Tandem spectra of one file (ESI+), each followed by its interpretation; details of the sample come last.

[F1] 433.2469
peak_list = [(86.0966,11,"C5H12N+"),(116.0707,45,"C5H10NO2+"),(120.0808,100,"C8H10N+"),(143.1180,23,"C7H15N2O+"),(171.1129,13,"C8H15N2O2+"),(177.1022,6,"C10H13N2O+"),(229.1549,33,"C11H21N2O3+"),(263.1389,30,"C14H19N2O3+"),(273.1596,7,"C16H21N2O2+"),(318.1815,7,"C17H24N3O3+")]
Interpretation: Ion C22H33N4O5+, likely [M+H]+ of C22H32N4O5; structure open. Retention 164 s.
Chance of each structure for C22H32N4O5 [M+H]+: CC(C)CC(NC(=O)CN)C(=O)NC(Cc1ccccc1)C(=O)N1CCCC1C(=O)O (in silico), p=9%; CCC(C)C(NC(=O)CN)C(=O)NC(Cc1ccccc1)C(=O)N1CCCC1C(=O)O (in silico), p=5%; something else, p=86%

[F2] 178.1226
peak_list = [(91.0544,12,"C7H7+"),(119.0493,42,"C8H7O+"),(143.0363,2),(178.1225,100,"C11H16NO+ precursor")]
Interpretation: The ion is C11H16NO+. Retention 187 s.

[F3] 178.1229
peak_list = [(91.0543,14,"C7H7+"),(119.0493,41,"C8H7O+"),(144.0254,2),(163.0391,2),(178.1227,100,"C11H16NO+ precursor")]
Interpretation: The ion is C11H16NO+. Retention 206 s.
Chance of each structure for C11H16NO [M]+: [(E)-2-(4-hydroxyphenyl)ethenyl]-trimethylazanium, C[N+](C)(C)C=Cc1ccc(O)cc1, p=12%; trimethyl(phenacyl)azanium, C[N+](C)(C)CC(=O)c1ccccc1, p=10%; trimethyl-(4-methylbenzoyl)azanium, Cc1ccc(C(=O)[N+](C)(C)C)cc1, p=6%; (2-formylphenyl)methyl-trimethylazanium, C[N+](C)(C)Cc1ccccc1C=O, p=5%; something else, p=67%

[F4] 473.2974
peak_list = [(86.0966,100,"C5H12N+"),(185.1650,24,"C10H21N2O+"),(197.1286,16,"C10H17N2O2+"),(199.1807,12,"C11H23N2O+"),(213.1597,14,"C11H21N2O2+"),(215.1395,24,"C10H19N2O3+"),(227.1762,8,"C12H23N2O2+"),(229.1187,18,"C10H17N2O4+"),(231.1710,12,"C11H23N2O3+"),(243.1338,61,"C11H19N2O4+")]
Interpretation: Ion C22H41N4O7+, likely [M+H]+ of C22H40N4O7; structure open. Retention 151 s.

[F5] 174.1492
peak_list = [(81.0702,32,"C6H9+"),(93.0700,28,"C7H9+"),(97.0650,23,"C6H9O+"),(97.1013,67,"C7H13+"),(100.0758,21,"C5H10NO+"),(111.1169,21,"C8H15+"),(121.1013,50,"C9H13+"),(139.1119,100,"C9H15O+"),(156.1385,58,"C9H18NO+"),(174.1491,23,"C9H20NO2+ precursor")]
Interpretation: The ion is C9H20NO2+. Likely class: Fatty Acyls. Retention 184 s.

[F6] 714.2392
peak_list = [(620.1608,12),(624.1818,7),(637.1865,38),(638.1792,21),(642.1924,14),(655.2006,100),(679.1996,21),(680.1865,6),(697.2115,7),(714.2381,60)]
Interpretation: No annotation. Retention 224 s.

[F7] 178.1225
peak_list = [(91.0544,12,"C7H7+"),(119.0493,41,"C8H7O+"),(178.1228,100,"C11H16NO+ precursor")]
Interpretation: The ion is C11H16NO+. Retention 219 s.

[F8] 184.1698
peak_list = [(83.0857,54,"C6H11+"),(97.0649,22,"C6H9O+"),(100.0758,24,"C5H10NO+"),(107.0856,22,"C8H11+"),(111.0805,23,"C7H11O+"),(114.0915,30,"C6H12NO+"),(128.1071,21,"C7H14NO+"),(149.1327,100,"C11H17+"),(167.1432,68,"C11H19O+"),(184.1697,73,"C11H22NO+ precursor")]
Interpretation: The ion is C11H22NO+. Retention 170 s.
Chance of each structure for C11H23NO2 [M+H-H2O]+: 3-hydroxyundecanamide, CCCCCCCCC(O)CC(N)=O, p=5%; something else, p=95%

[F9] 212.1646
peak_list = [(85.0650,20,"C5H9O+"),(95.0857,37,"C7H11+"),(121.1013,22,"C9H13+"),(135.1169,44,"C10H15+"),(142.0501,21),(149.1327,45,"C11H17+"),(159.1171,43,"C12H15+"),(177.1275,100,"C12H17O+"),(195.1381,64,"C12H19O2+"),(212.1631,34,"C12H22NO2+ precursor")]
Interpretation: The ion is C12H22NO2+. Retention 189 s.

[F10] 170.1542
peak_list = [(97.0650,37,"C6H9O+"),(100.0758,35,"C5H10NO+"),(107.0857,28,"C8H11+"),(111.1169,43,"C8H15+"),(114.0915,37,"C6H12NO+"),(128.9508,55),(135.1170,84,"C10H15+"),(146.9615,34),(153.1276,91,"C10H17O+"),(170.1542,100,"C10H20NO+ precursor")]
Interpretation: The ion is C10H20NO+. Retention 214 s.

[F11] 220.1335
peak_list = [(103.0543,4,"C8H7+"),(105.0702,9,"C8H9+"),(120.0811,26,"C8H10N+"),(132.0809,9,"C9H10N+"),(174.1281,100,"C12H16N+"),(192.1385,4,"C12H18NO+"),(220.1336,47,"C13H18NO2+ precursor")]
Interpretation: The ion is C13H18NO2+. Likely class: Carboxylic acids and derivatives. Retention 197 s.

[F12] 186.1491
peak_list = [(84.0810,10,"C5H10N+"),(86.0966,26,"C5H12N+"),(88.0395,5,"C3H6NO2+"),(93.0701,6,"C7H9+"),(109.1014,7,"C8H13+"),(130.0864,14,"C6H12NO2+"),(133.1014,8,"C10H13+"),(140.1435,100,"C9H18N+"),(151.1117,4,"C10H15O+"),(186.1490,42,"C10H20NO2+ precursor")]
Interpretation: The ion is C10H20NO2+. Likely class: Carboxylic acids and derivatives. Retention 191 s.

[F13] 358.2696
peak_list = [(86.0966,100,"C5H12N+"),(143.1181,61,"C7H15N2O+"),(157.1338,39,"C8H17N2O+"),(171.1131,19,"C8H15N2O2+"),(174.1491,49,"C9H20NO2+"),(185.1288,10,"C9H17N2O2+"),(188.1647,96,"C10H22NO2+"),(287.2328,5,"C15H31N2O3+")]
Interpretation: Ion C18H36N3O4+, likely [M+H]+ of C18H35N3O4; structure open. Likely class: Polypeptides. Retention 210 s.

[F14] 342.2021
peak_list = [(86.0966,77,"C5H12N+"),(98.0965,9,"C6H12N+"),(128.1072,7,"C7H14NO+"),(155.1181,34,"C8H15N2O+"),(163.1236,5,"C10H15N2+"),(183.1131,100,"C9H15N2O2+"),(211.1079,23,"C10H15N2O3+"),(225.1237,10,"C11H17N2O3+"),(296.1965,21,"C15H26N3O3+"),(342.2022,12,"C16H28N3O5+ precursor")]
Interpretation: The ion is C16H28N3O5+. Retention 207 s.

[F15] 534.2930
peak_list = [(86.0965,16,"C5H12N+"),(89.0597,5),(103.0390,5,"C4H7O3+"),(116.0706,13,"C5H10NO2+"),(133.0858,4),(183.1491,4,"C10H19N2O+"),(211.1440,7,"C11H19N2O2+"),(213.1234,100,"C10H17N2O3+"),(326.2069,9,"C16H28N3O4+")]
Interpretation: Ion C26H40N5O7+, likely [M+H]+ of C26H39N5O7; structure open. Retention 141 s.

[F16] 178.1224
peak_list = [(91.0543,11,"C7H7+"),(119.0493,41,"C8H7O+"),(136.0756,2,"C8H10NO+"),(178.1225,100,"C11H16NO+ precursor")]
Interpretation: The ion is C11H16NO+. Retention 178 s.

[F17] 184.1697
peak_list = [(83.0858,46,"C6H11+"),(93.0699,16,"C7H9+"),(97.0648,18,"C6H9O+"),(100.0759,22,"C5H10NO+"),(107.0854,15,"C8H11+"),(111.0806,17,"C7H11O+"),(114.0915,17,"C6H12NO+"),(149.1327,74,"C11H17+"),(167.1433,50,"C11H19O+"),(184.1697,100,"C11H22NO+ precursor")]
Interpretation: The ion is C11H22NO+. Retention 204 s.

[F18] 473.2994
peak_list = [(86.0966,100,"C5H12N+"),(132.1019,15,"C6H14NO2+"),(185.1649,27,"C10H21N2O+"),(197.1283,13,"C10H17N2O2+"),(201.1234,27,"C9H17N2O3+"),(213.1599,16,"C11H21N2O2+"),(215.1391,22,"C10H19N2O3+"),(229.1191,18,"C10H17N2O4+"),(243.1341,39,"C11H19N2O4+"),(245.1861,20,"C12H25N2O3+")]
Interpretation: Ion C22H41N4O7+, likely [M+H]+ of C22H40N4O7; structure open. Retention 155 s.

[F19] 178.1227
peak_list = [(91.0544,14,"C7H7+"),(119.0493,41,"C8H7O+"),(178.1227,100,"C11H16NO+ precursor")]
Interpretation: The ion is C11H16NO+. Retention 227 s.
Chance of each structure for C11H16NO [M]+: trimethyl(phenacyl)azanium, C[N+](C)(C)CC(=O)c1ccccc1, p=28%; (2-formylphenyl)methyl-trimethylazanium, C[N+](C)(C)Cc1ccccc1C=O, p=18%; [(E)-2-(4-hydroxyphenyl)ethenyl]-trimethylazanium, C[N+](C)(C)C=Cc1ccc(O)cc1, p=13%; trimethyl-(4-methylbenzoyl)azanium, Cc1ccc(C(=O)[N+](C)(C)C)cc1, p=5%; something else, p=36%

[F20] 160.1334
peak_list = [(81.0701,5,"C6H9+"),(83.0857,52,"C6H11+"),(86.0601,13,"C4H8NO+"),(97.1012,100,"C7H13+"),(100.1121,7,"C6H14N+"),(107.0855,13,"C8H11+"),(125.0961,63,"C8H13O+"),(142.1227,39,"C8H16NO+"),(160.1333,4,"C8H18NO2+ precursor")]
Interpretation: The ion is C8H18NO2+. Retention 142 s.

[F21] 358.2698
peak_list = [(86.0967,100,"C5H12N+"),(143.1181,49,"C7H15N2O+"),(171.1131,10,"C8H15N2O2+"),(188.1648,83,"C10H22NO2+")]
Interpretation: Ion C18H36N3O4+, likely [M+H]+ of C18H35N3O4; structure open. Retention 223 s.

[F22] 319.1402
peak_list = [(178.0613,22,"C8H8N3O2+"),(205.0723,74,"C9H9N4O2+"),(206.0562,32,"C9H8N3O3+"),(255.1240,8,"C14H15N4O+"),(273.1346,100,"C14H17N4O2+"),(319.1400,26,"C15H19N4O4+ precursor")]
Interpretation: Ion C15H19N4O4+, likely [M+H]+ of C15H18N4O4; structure open. Likely class: Carboxylic acids and derivatives. Retention 192 s.
Chance of each structure for C15H18N4O4 [M+H]+: CCC(C)C(NC(=O)c1ccc2nc(C)[nH]c(=O)c2n1)C(=O)O (in silico), p=15%; something else, p=85%

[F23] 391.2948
peak_list = [(149.0236,39,"C8H5O3+"),(167.0344,4),(178.1593,68,"C12H20N+"),(335.2304,4),(391.2961,100,"C23H39N2O3+ precursor")]
Interpretation: Ion C23H39N2O3+, likely [M+H]+ of C23H38N2O3; structure open. Retention 234 s.

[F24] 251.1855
peak_list = [(99.0807,10,"C6H11O+"),(117.0911,100,"C6H13O2+"),(135.1022,6,"C6H15O3+"),(175.1329,14,"C9H19O3+"),(251.1845,55,"C12H27O5+ precursor")]
Interpretation: The ion is C12H27O5+. Likely class: Organooxygen compounds. Retention 150 s.

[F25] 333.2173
peak_list = [(91.0544,10,"C7H7+"),(120.0809,7,"C8H10N+"),(140.1435,14,"C9H18N+"),(174.1280,32,"C12H16N+"),(220.1337,100,"C13H18NO2+"),(241.2276,7),(333.2188,12,"C19H29N2O3+ precursor")]
Interpretation: C19H29N2O3+ fits the precursor and fragments; [M+H]+ of C19H28N2O3. Structure not assigned. Retention 202 s.

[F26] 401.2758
peak_list = [(86.0965,100,"C5H12N+"),(129.1024,21,"C6H13N2O+"),(143.1180,58,"C7H15N2O+"),(144.0808,23,"C10H10N+"),(157.0974,12,"C7H13N2O2+"),(171.1129,37,"C8H15N2O2+"),(225.1600,13,"C12H21N2O2+"),(231.1704,45,"C11H23N2O3+"),(245.1860,22,"C12H25N2O3+"),(270.1809,25,"C13H24N3O3+")]
Interpretation: Ion C19H37N4O5+, likely [M+H]+ of C19H36N4O5; structure open. Retention 155 s.

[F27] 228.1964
peak_list = [(81.0701,42,"C6H9+"),(83.0858,50,"C6H11+"),(95.0857,100,"C7H11+"),(97.1014,21,"C7H13+"),(109.1014,74,"C8H13+"),(123.1171,16,"C9H15+"),(135.1169,26,"C10H15+"),(165.1643,41,"C12H21+"),(175.1486,46,"C13H19+"),(228.1962,39,"C13H26NO2+ precursor")]
Interpretation: The ion is C13H26NO2+. Likely class: Fatty Acyls. Retention 231 s.

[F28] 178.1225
peak_list = [(91.0544,12,"C7H7+"),(119.0493,41,"C8H7O+"),(178.1227,100,"C11H16NO+ precursor")]
Interpretation: The ion is C11H16NO+. Retention 213 s.

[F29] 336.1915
peak_list = [(75.0556,12,"C2H7N2O+"),(86.0965,27,"C5H12N+"),(120.0808,30,"C8H10N+"),(143.1179,100,"C7H15N2O+"),(166.0864,25,"C9H12NO2+"),(171.1129,17,"C8H15N2O2+")]
Interpretation: Ion C17H26N3O4+, likely [M+H]+ of C17H25N3O4; structure open. Retention 148 s.
Chance of each structure for C17H25N3O4 [M+H]+: Gly-Leu-Phe, CC(C)CC(NC(=O)CN)C(=O)NC(Cc1ccccc1)C(=O)O, p=20%; Leu-Gly-Phe, CC(C)CC(N)C(=O)NCC(=O)NC(Cc1ccccc1)C(=O)O, p=5%; Val-Ala-Phe, CC(NC(=O)C(N)C(C)C)C(=O)NC(Cc1ccccc1)C(=O)O, p=4%; something else, p=71%

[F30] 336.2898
peak_list = [(91.0544,32,"C7H7+"),(226.2171,2,"C14H28NO+"),(228.2319,2,"C14H30NO+"),(244.2272,16,"C14H30NO2+"),(336.2897,100,"C21H38NO2+ precursor")]
Interpretation: Ion C21H38NO2+, likely [M]+ of C21H38NO2; structure open. Likely class: Benzene and substituted derivatives. Retention 190 s.
Chance of each structure for C21H38NO2 [M]+: C[N+](C)(CCCCCCCCCCC(O)CO)Cc1ccccc1 (in silico), p=18%; something else, p=82%

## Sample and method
Organism: Amycolatopsis
Mass spectrometer: Q-Exactive
Preparation in this study: Cell culture extracts analysed by LC-MS/MS on a Q-Exactive instrument.
Study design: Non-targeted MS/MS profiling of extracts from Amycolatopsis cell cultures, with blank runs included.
This injection: method: Q-Exactive LC-MS/MS; material: cell culture extract
Dataset: Amycolatopsis Extracts
